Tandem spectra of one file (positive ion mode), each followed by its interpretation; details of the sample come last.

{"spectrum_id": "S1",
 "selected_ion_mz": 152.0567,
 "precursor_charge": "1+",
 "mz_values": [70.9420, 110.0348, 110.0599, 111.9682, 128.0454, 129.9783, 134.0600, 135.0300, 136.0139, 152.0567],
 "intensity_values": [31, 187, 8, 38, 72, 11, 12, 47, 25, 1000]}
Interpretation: Ion formula C5H6N5O+; adduct and structure open. Class: Imidazopyrimidines. (p = 1.00). Elutes at 0.5 min.
Peaks: 110.0348 C4H4N3O+; 135.0300 C5H3N4O+; 152.0567 C5H6N5O+ (precursor)

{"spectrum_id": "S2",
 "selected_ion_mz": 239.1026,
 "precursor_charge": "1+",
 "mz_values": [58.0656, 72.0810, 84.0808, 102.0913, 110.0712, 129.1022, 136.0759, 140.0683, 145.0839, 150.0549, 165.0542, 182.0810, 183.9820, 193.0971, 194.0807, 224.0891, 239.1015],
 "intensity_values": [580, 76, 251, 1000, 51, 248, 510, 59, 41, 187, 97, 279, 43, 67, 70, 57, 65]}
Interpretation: Gly-Tyr, NCC(=O)NC(Cc1ccc(O)cc1)C(=O)O or a close isomer (C11H14N2O4, [M+H]+). Class: Carboxylic acids and derivatives. (p = 0.92). Elutes at 0.5 min.
Structure candidates for C11H14N2O4 [M+H]+, most likely first: Gly-Tyr, NCC(=O)NC(Cc1ccc(O)cc1)C(=O)O, p=92%; none of these, p=8%
Peaks: 58.0656 C3H8N+; 72.0810 C4H10N+; 84.0808 C5H10N+; 102.0913 C5H12NO+; 136.0759 C8H10NO+; 150.0549 C8H8NO2+; 165.0542 C9H9O3+; 182.0810 C9H12NO3+; 193.0971 C10H13N2O2+; 194.0807 C10H12NO3+; 239.1015 C11H15N2O4+ (precursor)

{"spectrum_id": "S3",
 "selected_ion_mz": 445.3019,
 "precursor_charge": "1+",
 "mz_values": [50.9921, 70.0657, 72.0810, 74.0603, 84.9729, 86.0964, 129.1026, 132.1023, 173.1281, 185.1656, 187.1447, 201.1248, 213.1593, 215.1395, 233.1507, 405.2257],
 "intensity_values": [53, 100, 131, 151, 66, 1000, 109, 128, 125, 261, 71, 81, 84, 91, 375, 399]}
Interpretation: Likely formula C21H40N4O6 ([M+H]+, ion C21H41N4O6+). (p = 0.95). Elutes at 3.0 min.
Peaks: 70.0657 C4H8N+; 72.0810 C4H10N+; 74.0603 C3H8NO+; 86.0964 C5H12N+; 129.1026 C6H13N2O+; 132.1023 C6H14NO2+; 173.1281 C8H17N2O2+; 185.1656 C10H21N2O+; 187.1447 C9H19N2O2+; 213.1593 C11H21N2O2+; 215.1395 C10H19N2O3+

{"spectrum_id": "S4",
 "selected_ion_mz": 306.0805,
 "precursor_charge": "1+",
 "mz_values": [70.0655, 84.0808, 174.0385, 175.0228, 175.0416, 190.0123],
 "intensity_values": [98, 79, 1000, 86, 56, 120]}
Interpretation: Likely formula C10H13N5O5 ([M+Na]+, ion C10H13N5NaO5+). (p = 0.95). Elutes at 0.4 min.
Structure candidates for C10H13N5O5 [M+Na]+, most likely first: Guanosine, Nc1nc2c(ncn2C2OC(CO)C(O)C2O)c(=O)[nH]1, p=23%; O=c1[nH]c(NC2OCC(O)C(O)C2O)nc2nc[nH]c12, p=8%; none of these, p=69%
Peaks: 70.0655 C4H8N+; 84.0808 C5H10N+; 174.0385 C5H5N5NaO+; 175.0228 C5H4N4NaO2+

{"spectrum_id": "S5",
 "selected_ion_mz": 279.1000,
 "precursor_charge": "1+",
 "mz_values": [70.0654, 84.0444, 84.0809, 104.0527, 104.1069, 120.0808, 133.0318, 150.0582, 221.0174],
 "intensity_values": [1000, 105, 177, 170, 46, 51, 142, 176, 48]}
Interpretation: gamma-Glutamylmethionine, CSCCC(NC(=O)CCC(N)C(=O)O)C(=O)O; C10H18N2O5S, [M+H]+. No standard was run. Class: Carboxylic acids and derivatives. (p = 0.90). Elutes at 0.5 min.
Structure candidates for C10H18N2O5S [M+H]+, most likely first: gamma-Glutamylmethionine, CSCCC(NC(=O)CCC(N)C(=O)O)C(=O)O, p=90%; none of these, p=10%
Peaks: 70.0654 C4H8N+; 84.0444 C4H6NO+; 84.0809 C5H10N+; 104.0527 C4H10NS+; 104.1069 C5H14NO+; 120.0808 C8H10N+; 133.0318 C5H9O2S+; 150.0582 C5H12NO2S+

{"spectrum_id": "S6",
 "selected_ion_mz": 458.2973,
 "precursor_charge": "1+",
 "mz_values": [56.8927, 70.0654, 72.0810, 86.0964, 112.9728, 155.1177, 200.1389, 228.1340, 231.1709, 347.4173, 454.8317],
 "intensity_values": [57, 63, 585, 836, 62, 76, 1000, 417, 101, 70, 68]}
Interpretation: Likely formula C21H39N5O6 ([M+H]+, ion C21H40N5O6+). (p = 0.96). Elutes at 3.1 min.
Peaks: 70.0654 C4H8N+; 72.0810 C4H10N+; 86.0964 C5H12N+; 155.1177 C8H15N2O+; 200.1389 C9H18N3O2+; 228.1340 C10H18N3O3+; 231.1709 C11H23N2O3+

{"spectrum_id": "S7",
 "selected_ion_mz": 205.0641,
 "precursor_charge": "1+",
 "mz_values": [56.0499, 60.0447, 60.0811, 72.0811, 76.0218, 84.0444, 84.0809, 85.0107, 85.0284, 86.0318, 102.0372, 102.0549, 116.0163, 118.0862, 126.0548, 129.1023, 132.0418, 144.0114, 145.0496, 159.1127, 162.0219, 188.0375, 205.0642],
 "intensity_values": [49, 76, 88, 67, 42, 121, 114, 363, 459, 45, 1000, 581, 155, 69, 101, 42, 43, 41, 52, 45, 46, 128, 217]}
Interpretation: Ion formula C7H13N2O3S+; adduct and structure open. Class: Carboxylic acids and derivatives. (p = 0.99). Elutes at 0.4 min.
Structure candidates for C7H12N2O3S [M+H]+, most likely first: 2-[(2-methyl-1,3-thiazolidine-4-carbonyl)amino]acetic acid, CC1NC(C(=O)NCC(=O)O)CS1, p=8%; C=CSCC(N)C(=O)NCC(=O)O (in silico), p=4%; none of these, p=88%
Peaks: 56.0499 C3H6N+; 60.0447 C2H6NO+; 60.0811 C3H10N+; 72.0811 C4H10N+; 76.0218 C2H6NS+; 84.0444 C4H6NO+; 84.0809 C5H10N+; 85.0107 C4H5S+; 85.0284 C4H5O2+; 102.0372 C4H8NS+; 102.0549 C4H8NO2+; 116.0163 C4H6NOS+; 118.0862 C5H12NO2+; 126.0548 C6H8NO2+; 129.1023 C6H13N2O+; 144.0114 C5H6NO2S+; 162.0219 C5H8NO3S+; 188.0375 C7H10NO3S+; 205.0642 C7H13N2O3S+ (precursor)

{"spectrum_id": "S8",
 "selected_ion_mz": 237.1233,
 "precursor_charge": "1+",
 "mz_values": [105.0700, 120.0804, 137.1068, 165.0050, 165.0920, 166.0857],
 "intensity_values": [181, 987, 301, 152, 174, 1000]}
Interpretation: Likely formula C12H16N2O3 ([M+H]+, ion C12H17N2O3+). (p = 0.97). Elutes at 0.9 min.
Peaks: 105.0700 C8H9+; 120.0804 C8H10N+; 137.1068 C8H13N2+; 166.0857 C9H12NO2+

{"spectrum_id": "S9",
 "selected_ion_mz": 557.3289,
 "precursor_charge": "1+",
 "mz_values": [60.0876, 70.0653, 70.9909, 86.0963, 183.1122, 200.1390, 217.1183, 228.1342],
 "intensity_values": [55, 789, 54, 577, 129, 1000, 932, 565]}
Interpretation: Ion formula C25H45N6O8+; adduct and structure open. Class: Polypeptides. (p = 0.93). Elutes at 2.8 min.
Peaks: 70.0653 C4H8N+; 86.0963 C5H12N+; 183.1122 C9H15N2O2+; 200.1390 C9H18N3O2+; 217.1183 C9H17N2O4+; 228.1342 C10H18N3O3+

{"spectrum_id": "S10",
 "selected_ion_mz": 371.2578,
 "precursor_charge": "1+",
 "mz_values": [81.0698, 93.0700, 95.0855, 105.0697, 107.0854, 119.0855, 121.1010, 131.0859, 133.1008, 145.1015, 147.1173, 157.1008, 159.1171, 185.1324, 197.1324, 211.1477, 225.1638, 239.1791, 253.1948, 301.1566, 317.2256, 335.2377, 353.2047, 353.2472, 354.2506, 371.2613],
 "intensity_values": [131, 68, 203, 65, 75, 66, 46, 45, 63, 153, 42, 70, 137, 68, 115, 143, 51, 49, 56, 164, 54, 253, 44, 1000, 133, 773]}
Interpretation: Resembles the [M+H-2H2O]+ spectrum of Cygnocholic acid (CC(CCC(=O)O)C1CC(O)C2C3C(O)CC4CC(O)CCC4(C)C3CCC12C, m/z 373.2737); the precursor differs by -H2. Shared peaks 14, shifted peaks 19. That gives C24H35O3+. Treat the relationship as a lead only. Elutes at 3.9 min.
Peaks: 93.0700 C7H9+; 95.0855 C7H11+; 105.0697 C8H9+; 107.0854 C8H11+; 119.0855 C9H11+; 121.1010 C9H13+; 131.0859 C10H11+; 133.1008 C10H13+; 145.1015 C11H13+; 147.1173 C11H15+; 157.1008 C12H13+; 159.1171 C12H15+; 185.1324 C14H17+; 197.1324 C15H17+; 211.1477 C16H19+; 225.1638 C17H21+; 239.1791 C18H23+; 253.1948 C19H25+; 317.2256 C24H29+; 335.2377 C24H31O+; 353.2472 C24H33O2+; 371.2613 C24H35O3+ (precursor)

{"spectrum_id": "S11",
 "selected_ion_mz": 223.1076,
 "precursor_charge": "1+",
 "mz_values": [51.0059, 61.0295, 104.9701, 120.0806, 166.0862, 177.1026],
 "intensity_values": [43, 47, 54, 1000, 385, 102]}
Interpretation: Glycyl-phenylalanine, NCC(=O)NC(Cc1ccccc1)C(=O)O or a close isomer (C11H14N2O3, [M+H]+). Class: Carboxylic acids and derivatives. (p = 0.93). Elutes at 0.8 min.
Structure candidates for C11H14N2O3 [M+H]+, most likely first: Glycyl-phenylalanine, NCC(=O)NC(Cc1ccccc1)C(=O)O, p=93%; none of these, p=7%
Peaks: 120.0806 C8H10N+; 166.0862 C9H12NO2+; 177.1026 C10H13N2O+

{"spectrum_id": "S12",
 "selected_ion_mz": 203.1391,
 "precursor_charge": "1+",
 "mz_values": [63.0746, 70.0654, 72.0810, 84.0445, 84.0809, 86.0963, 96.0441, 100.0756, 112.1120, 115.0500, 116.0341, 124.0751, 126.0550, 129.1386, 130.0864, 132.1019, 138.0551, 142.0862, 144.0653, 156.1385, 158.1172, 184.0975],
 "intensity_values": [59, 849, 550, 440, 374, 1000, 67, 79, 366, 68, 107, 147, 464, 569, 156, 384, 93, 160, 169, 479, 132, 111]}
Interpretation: Ion formula C9H19N2O3+; adduct and structure open. Class: Carboxylic acids and derivatives. (p = 0.97). Elutes at 0.5 min.
Peaks: 70.0654 C4H8N+; 72.0810 C4H10N+; 84.0445 C4H6NO+; 84.0809 C5H10N+; 86.0963 C5H12N+; 96.0441 C5H6NO+; 100.0756 C5H10NO+; 112.1120 C7H14N+; 115.0500 C4H7N2O2+; 116.0341 C4H6NO3+; 124.0751 C7H10NO+; 126.0550 C6H8NO2+; 129.1386 C7H17N2+; 130.0864 C6H12NO2+; 132.1019 C6H14NO2+; 142.0862 C7H12NO2+; 144.0653 C6H10NO3+; 158.1172 C8H16NO2+

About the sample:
Organism or sample type: Rattus norvegicus
MS platform: Q Exactive
Method: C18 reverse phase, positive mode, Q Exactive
Material: cecum
Extract: 50% MeOH
Setting: site NY
Data set: CMI - SEED - Cecum Metabolomics
Accession: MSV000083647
